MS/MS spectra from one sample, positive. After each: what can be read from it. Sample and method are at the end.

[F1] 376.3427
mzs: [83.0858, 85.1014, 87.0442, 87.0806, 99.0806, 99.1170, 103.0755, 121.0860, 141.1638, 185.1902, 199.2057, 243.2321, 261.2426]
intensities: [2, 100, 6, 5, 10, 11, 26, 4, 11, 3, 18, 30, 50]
annotation: [null, "C6H13+", "C4H7O2+", "C5H11O+", "C6H11O+", "C7H15+", "C5H11O2+", null, "C10H21+", null, "C13H27O+", "C15H31O2+", "C15H33O3+"]
Best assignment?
Likely formula C21H42O4 ([M+NH4]+, ion C21H46NO4+). Observed at 682 s.

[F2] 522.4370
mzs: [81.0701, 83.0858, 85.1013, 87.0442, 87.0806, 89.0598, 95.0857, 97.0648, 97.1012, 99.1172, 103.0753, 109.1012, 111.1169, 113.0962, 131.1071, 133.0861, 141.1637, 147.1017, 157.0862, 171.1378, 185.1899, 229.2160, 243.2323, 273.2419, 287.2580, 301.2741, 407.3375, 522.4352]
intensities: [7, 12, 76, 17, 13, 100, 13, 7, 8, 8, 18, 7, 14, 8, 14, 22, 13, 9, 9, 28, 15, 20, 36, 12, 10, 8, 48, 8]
annotation: ["C6H9+", "C6H11+", "C6H13+", "C4H7O2+", "C5H11O+", null, "C7H11+", "C6H9O+", "C7H13+", "C7H15+", "C5H11O2+", "C8H13+", "C8H15+", "C7H13O+", "C7H15O2+", null, "C10H21+", "C7H15O3+", "C8H13O3+", "C10H19O2+", "C12H25O+", "C14H29O2+", "C15H31O2+", "C16H33O3+", "C17H35O3+", "C18H37O3+", "C22H47O6+", "C28H60NO7+ (precursor)"]
Annotation?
Likely formula C28H56O7 ([M+NH4]+, ion C28H60NO7+). Observed at 682 s.

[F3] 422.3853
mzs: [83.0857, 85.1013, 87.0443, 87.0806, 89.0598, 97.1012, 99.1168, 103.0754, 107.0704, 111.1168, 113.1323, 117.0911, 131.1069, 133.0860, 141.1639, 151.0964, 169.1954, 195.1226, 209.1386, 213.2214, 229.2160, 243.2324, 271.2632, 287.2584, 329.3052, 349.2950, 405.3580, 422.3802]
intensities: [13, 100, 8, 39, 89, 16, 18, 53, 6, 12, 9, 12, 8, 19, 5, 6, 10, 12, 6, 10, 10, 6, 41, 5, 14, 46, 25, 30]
annotation: ["C6H11+", "C6H13+", "C4H7O2+", "C5H11O+", null, "C7H13+", "C7H15+", "C5H11O2+", "C4H11O3+", "C8H15+", "C8H17+", "C6H13O2+", "C7H15O2+", null, "C10H21+", "C6H15O4+", "C12H25+", "C8H19O5+", "C9H21O5+", "C14H29O+", "C14H29O2+", null, null, null, "C20H41O3+", "C19H41O5+", "C23H49O5+", "C23H52NO5+ (precursor)"]
Annotation?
Likely formula C23H48O5 ([M+NH4]+, ion C23H52NO5+). Observed at 692 s.
Chance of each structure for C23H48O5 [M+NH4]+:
- CCCCCCCCCCCCOCCOCC(C)OCC(C)OCC(C)O (in silico), p=0.17
- something else, p=0.83

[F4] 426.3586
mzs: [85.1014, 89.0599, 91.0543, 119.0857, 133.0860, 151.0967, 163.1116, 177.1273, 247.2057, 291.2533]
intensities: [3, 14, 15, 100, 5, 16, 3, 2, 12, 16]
annotation: [null, null, "C7H7+", "C9H11+", null, "C6H15O4+", null, null, null, "C16H35O4+"]
Annotation?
Ion formula C25H48NO4+; adduct and structure open. Observed at 699 s.

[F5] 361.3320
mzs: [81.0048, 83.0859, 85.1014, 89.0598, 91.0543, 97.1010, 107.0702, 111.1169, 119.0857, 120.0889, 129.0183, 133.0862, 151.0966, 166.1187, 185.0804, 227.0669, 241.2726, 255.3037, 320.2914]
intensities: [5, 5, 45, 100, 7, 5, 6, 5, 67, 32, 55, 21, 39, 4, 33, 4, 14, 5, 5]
annotation: [null, "C6H11+", "C6H13+", null, "C7H7+", "C7H13+", "C4H11O3+", "C8H15+", "C9H11+", null, null, null, "C6H15O4+", null, null, null, null, null, null]
Best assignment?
Ion formula C21H45O4+; adduct and structure open. Another ion of the same compound would help confirm this. Observed at 700 s.

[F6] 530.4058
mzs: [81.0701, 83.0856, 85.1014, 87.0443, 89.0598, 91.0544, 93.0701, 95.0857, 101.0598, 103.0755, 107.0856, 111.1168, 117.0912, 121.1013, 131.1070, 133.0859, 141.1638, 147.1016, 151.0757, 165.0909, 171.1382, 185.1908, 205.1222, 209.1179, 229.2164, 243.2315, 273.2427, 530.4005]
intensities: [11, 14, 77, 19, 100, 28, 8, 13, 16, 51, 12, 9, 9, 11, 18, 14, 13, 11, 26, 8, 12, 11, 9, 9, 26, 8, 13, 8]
annotation: ["C6H9+", "C6H11+", "C6H13+", "C4H7O2+", null, "C7H7+", "C7H9+", "C7H11+", "C5H9O2+", "C5H11O2+", "C8H11+", "C8H15+", "C6H13O2+", "C9H13+", "C7H15O2+", null, "C10H21+", "C7H15O3+", "C9H11O2+", "C10H13O2+", "C10H19O2+", "C12H25O+", "C13H17O2+", "C12H17O3+", "C14H29O2+", "C15H31O2+", "C16H33O3+", "C29H56NO7+ (precursor)"]
Identity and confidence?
Likely formula C29H52O7 ([M+NH4]+, ion C29H56NO7+). Likely class: Benzene and substituted derivatives. Observed at 684 s.

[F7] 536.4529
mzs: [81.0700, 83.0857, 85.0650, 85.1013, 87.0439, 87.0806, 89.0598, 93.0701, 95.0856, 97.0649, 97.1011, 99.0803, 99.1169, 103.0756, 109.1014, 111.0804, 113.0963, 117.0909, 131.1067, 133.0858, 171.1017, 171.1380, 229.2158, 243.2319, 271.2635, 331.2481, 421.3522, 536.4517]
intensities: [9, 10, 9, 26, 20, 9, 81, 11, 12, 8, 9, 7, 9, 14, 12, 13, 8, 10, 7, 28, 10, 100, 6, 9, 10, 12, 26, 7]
annotation: ["C6H9+", "C6H11+", "C5H9O+", "C6H13+", "C4H7O2+", "C5H11O+", null, "C7H9+", "C7H11+", "C6H9O+", "C7H13+", "C6H11O+", "C7H15+", "C5H11O2+", "C8H13+", "C7H11O+", "C7H13O+", "C6H13O2+", "C7H15O2+", null, "C9H15O3+", "C10H19O2+", "C14H29O2+", "C15H31O2+", "C17H35O2+", null, "C23H49O6+", "C29H62NO7+ (precursor)"]
What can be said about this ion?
Likely formula C29H58O7 ([M+NH4]+, ion C29H62NO7+). Observed at 697 s.

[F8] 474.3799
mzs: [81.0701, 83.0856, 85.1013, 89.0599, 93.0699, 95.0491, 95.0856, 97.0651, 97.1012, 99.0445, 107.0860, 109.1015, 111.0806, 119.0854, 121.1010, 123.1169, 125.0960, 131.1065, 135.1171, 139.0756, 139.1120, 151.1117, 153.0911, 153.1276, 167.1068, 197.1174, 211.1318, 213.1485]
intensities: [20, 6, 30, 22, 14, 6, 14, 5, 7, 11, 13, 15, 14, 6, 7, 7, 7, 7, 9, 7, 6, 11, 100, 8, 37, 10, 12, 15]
annotation: ["C6H9+", "C6H11+", "C6H13+", null, "C7H9+", "C6H7O+", "C7H11+", "C6H9O+", "C7H13+", "C5H7O2+", "C8H11+", "C8H13+", "C7H11O+", "C9H11+", "C9H13+", "C9H15+", "C8H13O+", "C7H15O2+", "C10H15+", "C8H11O2+", "C9H15O+", "C10H15O+", "C9H13O2+", "C10H17O+", "C10H15O2+", "C11H17O3+", null, "C12H21O3+"]
Which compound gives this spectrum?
Likely formula C26H48O6 ([M+NH4]+, ion C26H52NO6+). Observed at 697 s.

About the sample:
Source given for the study: environmental samples
Mass spectrometer: Q Exactive
Preparation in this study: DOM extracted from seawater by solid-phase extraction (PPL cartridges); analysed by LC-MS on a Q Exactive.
Setting: coral reef
Method: Q Exactive LC-MS
Extract: solid-phase extraction (PPL)
Material: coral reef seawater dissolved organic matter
Title: DOM - Curacao Coral Reef
Tags: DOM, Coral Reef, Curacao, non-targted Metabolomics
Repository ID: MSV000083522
